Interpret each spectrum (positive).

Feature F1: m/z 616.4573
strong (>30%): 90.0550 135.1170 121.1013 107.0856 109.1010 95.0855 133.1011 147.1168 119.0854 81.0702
Assigned ions: 135.1170 C10H15+, 121.1013 C9H13+. Level 3: related to the [M+H]+ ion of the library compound, C=C(C)C1CCC2(C(=O)OCC(N)(CO)CO)CCC3(C)C(CCC4C5(C)CCC(OC(C)=O)C(C)(C)C5CCC43C)C12, with +CH2 (+14.0157 Da). Ion C37H62NO6+, neutral C37H61NO6. The scaffold is a hypothesis. Retention 7.5 min.

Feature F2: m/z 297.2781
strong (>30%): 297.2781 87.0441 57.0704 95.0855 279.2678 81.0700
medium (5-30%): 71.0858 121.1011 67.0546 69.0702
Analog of FA 16:1; mass difference +42.0470, +C3H6. Ion C19H37O2+, neutral C19H36O2. Most simply C3H6 more (longer chain), position undetermined. The formula is firmer than the structure. Retention 7.5 min.

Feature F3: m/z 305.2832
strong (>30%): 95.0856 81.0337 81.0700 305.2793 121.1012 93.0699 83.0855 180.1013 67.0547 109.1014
Unknown. Retention 7.5 min.

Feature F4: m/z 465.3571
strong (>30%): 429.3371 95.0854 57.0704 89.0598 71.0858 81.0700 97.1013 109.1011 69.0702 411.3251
The ion is C28H49O5+. Retention 7.5 min.

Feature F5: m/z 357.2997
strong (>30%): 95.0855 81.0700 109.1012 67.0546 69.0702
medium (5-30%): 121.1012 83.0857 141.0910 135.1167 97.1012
Lipid MG 18:1 (C21H40O4, [M+H]+); chains and positions are not fixed. Retention 7.6 min.

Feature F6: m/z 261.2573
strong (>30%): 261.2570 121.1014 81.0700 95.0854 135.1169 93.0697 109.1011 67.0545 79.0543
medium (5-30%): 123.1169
The ion is C19H33+. Retention 7.6 min.

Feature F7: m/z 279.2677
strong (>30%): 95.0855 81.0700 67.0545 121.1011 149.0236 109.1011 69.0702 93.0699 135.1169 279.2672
The ion is C19H35O+. Retention 7.6 min.

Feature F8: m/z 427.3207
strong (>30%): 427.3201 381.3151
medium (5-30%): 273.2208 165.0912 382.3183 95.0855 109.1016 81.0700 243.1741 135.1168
Likely formula C28H42O3 ([M+H]+, ion C28H43O3+). Retention 7.6 min.
Possible structures for C28H42O3 [M+H]+ (probability): CC1(C)CCCC2(C)C1CCC1(C)C3CCC4(C)CCC(C(=O)O)CC4C3=CC(=O)C12, p=0.31; something else, p=0.69

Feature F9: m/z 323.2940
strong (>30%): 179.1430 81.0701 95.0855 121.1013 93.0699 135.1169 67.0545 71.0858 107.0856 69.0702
Fragment formulas: 179.1430 C12H19O+, 81.0701 C6H9+. The ion is C21H39O2+. Retention 7.6 min.

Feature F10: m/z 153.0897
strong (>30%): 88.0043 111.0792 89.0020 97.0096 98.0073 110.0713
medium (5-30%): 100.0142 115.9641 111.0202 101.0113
No annotation. Retention 7.6 min.

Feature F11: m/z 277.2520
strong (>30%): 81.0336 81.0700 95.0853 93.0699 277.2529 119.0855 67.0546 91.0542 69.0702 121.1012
The ion is C19H33O+. Retention 7.7 min.

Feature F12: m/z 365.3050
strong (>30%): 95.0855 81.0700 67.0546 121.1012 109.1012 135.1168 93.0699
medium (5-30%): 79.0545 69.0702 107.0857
Peaks explained: 135.1168 C10H15+, 121.1012 C9H13+, 109.1012 C8H13+, 95.0855 C7H11+, 81.0700 C6H9+, 67.0546 C5H7+. The ion is C23H41O3+. Retention 7.7 min.

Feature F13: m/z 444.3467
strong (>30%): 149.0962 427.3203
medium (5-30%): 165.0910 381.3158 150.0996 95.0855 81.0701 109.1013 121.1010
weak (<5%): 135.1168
Precursor ion composition C28H46NO3+; no structure assigned. Retention 7.7 min.

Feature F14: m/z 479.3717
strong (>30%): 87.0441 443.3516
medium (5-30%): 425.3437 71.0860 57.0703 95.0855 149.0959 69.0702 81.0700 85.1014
Main product ions: 443.3516 C29H47O3+, 87.0441 C4H7O2+. Likely formula C29H50O5 ([M+H]+, ion C29H51O5+). Retention 7.8 min.

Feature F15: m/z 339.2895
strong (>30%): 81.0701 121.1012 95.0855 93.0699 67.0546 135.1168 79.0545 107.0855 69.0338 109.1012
The ion is C21H39O3+. Retention 7.8 min.

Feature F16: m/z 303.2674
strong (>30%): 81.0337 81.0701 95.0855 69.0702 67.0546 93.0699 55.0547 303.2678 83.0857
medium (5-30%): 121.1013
Main product ions: 81.0701 C6H9+, 81.0337 C5H5O+. The ion is C21H35O+. Retention 7.8 min.

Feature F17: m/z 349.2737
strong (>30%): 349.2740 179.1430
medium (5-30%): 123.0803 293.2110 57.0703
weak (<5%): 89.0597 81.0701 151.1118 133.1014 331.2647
The ion is C22H37O3+. Retention 7.8 min.

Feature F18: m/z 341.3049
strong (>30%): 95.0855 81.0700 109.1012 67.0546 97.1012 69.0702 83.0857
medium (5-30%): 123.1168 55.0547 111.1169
The ion is C21H41O3+. Retention 7.8 min.

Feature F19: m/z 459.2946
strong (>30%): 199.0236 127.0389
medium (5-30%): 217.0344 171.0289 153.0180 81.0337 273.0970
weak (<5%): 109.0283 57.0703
Fragment formulas: 217.0344 C8H9O7+, 199.0236 C8H7O6+, 171.0289 C7H7O5+, 153.0180 C7H5O4+, 127.0389 C6H7O3+, 81.0337 C5H5O+. Likely formula C24H42O8 ([M+H]+, ion C24H43O8+). Retention 7.8 min.
Possible structures for C24H42O8 [M+H]+ (probability): tetrabutyl butane-1,2,3,4-tetracarboxylate, CCCCOC(=O)CC(C(=O)OCCCC)C(CC(=O)OCCCC)C(=O)OCCCC, p=0.37; tetrakis(2-methylpropyl) butane-1,2,3,4-tetracarboxylate, CC(C)COC(=O)CC(C(=O)OCC(C)C)C(CC(=O)OCC(C)C)C(=O)OCC(C)C, p=0.13; tetrabutan-2-yl butane-1,2,3,4-tetracarboxylate, CCC(C)OC(=O)CC(C(=O)OC(C)CC)C(CC(=O)OC(C)CC)C(=O)OC(C)CC, p=0.04; tetratert-butyl butane-1,2,3,4-tetracarboxylate, CC(C)(C)OC(=O)CC(C(=O)OC(C)(C)C)C(CC(=O)OC(C)(C)C)C(=O)OC(C)(C)C, p=0.03; something else, p=0.43

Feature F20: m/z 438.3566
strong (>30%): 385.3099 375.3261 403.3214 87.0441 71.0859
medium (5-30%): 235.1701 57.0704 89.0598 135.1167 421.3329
Peaks explained: 403.3214 C26H43O3+, 385.3099 C26H41O2+, 375.3261 C25H43O2+, 235.1701 C15H23O2+, 87.0441 C4H7O2+, 71.0859 C5H11+. The ion is C26H48NO4+. Retention 7.9 min.

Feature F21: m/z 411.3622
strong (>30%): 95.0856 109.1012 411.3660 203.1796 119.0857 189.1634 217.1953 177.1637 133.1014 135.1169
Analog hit: Beta-Boswellic acid | CC1CCC2(C)CCC3(C)C(=CCC4C5(C)CCC(O)C(C)(C(=O)O)C5CCC43C)C2C1C | [M+H-H2O]+ | delta -27.9949 | -CO. Ion formula C29H47O+. Treat the relationship as a lead only. Retention 7.9 min.

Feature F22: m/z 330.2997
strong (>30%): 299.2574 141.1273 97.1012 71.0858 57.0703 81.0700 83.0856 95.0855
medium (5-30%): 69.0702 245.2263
The ion is C19H40NO3+. Likely class: Fatty Acyls. Retention 8.0 min.

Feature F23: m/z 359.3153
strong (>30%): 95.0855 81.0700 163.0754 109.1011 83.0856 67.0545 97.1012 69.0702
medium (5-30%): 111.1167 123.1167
Fragment formulas: 109.1011 C8H13+, 97.1012 C7H13+, 95.0855 C7H11+, 83.0856 C6H11+, 81.0700 C6H9+, 67.0545 C5H7+. Likely formula C21H42O4 ([M+H]+, ion C21H43O4+). Retention 8.0 min.

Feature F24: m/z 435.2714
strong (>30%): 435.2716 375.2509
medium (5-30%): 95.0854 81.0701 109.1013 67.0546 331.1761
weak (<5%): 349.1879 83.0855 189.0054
Peaks explained: 109.1013 C8H13+, 95.0854 C7H11+, 81.0701 C6H9+. Likely formula C23H40O6 ([M+Na]+, ion C23H40NaO6+). Retention 8.1 min.
Possible structures for C23H40O6 [M+Na]+ (probability): 2,4-diacetyloxyheptadec-16-enyl acetate, C=CCCCCCCCCCCCC(CC(COC(C)=O)OC(C)=O)OC(C)=O, p=0.28; something else, p=0.72

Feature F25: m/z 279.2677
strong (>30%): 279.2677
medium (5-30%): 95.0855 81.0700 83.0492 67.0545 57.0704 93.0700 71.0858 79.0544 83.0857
The ion is C19H35O+. Retention 8.1 min.

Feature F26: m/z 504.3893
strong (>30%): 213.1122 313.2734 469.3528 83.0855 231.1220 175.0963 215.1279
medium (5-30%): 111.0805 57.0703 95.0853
Likely formula C27H50O7 ([M+NH4]+, ion C27H54NO7+). Retention 8.1 min.

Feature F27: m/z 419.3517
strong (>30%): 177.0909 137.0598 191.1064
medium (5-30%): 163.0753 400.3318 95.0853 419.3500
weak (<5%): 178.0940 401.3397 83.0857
Peaks explained: 191.1064 C12H15O2+, 177.0909 C11H13O2+, 163.0753 C10H11O2+, 137.0598 C8H9O2+. The ion is C27H47O3+. Likely class: Prenol lipids. Retention 8.2 min.

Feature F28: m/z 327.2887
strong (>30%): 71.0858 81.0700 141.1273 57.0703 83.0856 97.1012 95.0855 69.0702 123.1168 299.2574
Assigned ions: 81.0700 C6H9+, 71.0858 C5H11+. The ion is C20H39O3+. Retention 8.2 min.

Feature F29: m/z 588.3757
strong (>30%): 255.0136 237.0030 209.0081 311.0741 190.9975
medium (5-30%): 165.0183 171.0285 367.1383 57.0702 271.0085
Not annotated. Retention 8.3 min.

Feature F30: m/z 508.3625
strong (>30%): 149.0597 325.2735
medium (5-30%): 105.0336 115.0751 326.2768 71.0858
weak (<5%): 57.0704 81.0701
Level 4: C29H49NO6 | [M+H]+. Retention 8.4 min.

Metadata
Sample origin: Homo sapiens
MS platform: Q Exactive
Sample metadata: method: C18 RP-UHPLC Q Exactive positive; dose: 10 mg feces; material: feces
Title: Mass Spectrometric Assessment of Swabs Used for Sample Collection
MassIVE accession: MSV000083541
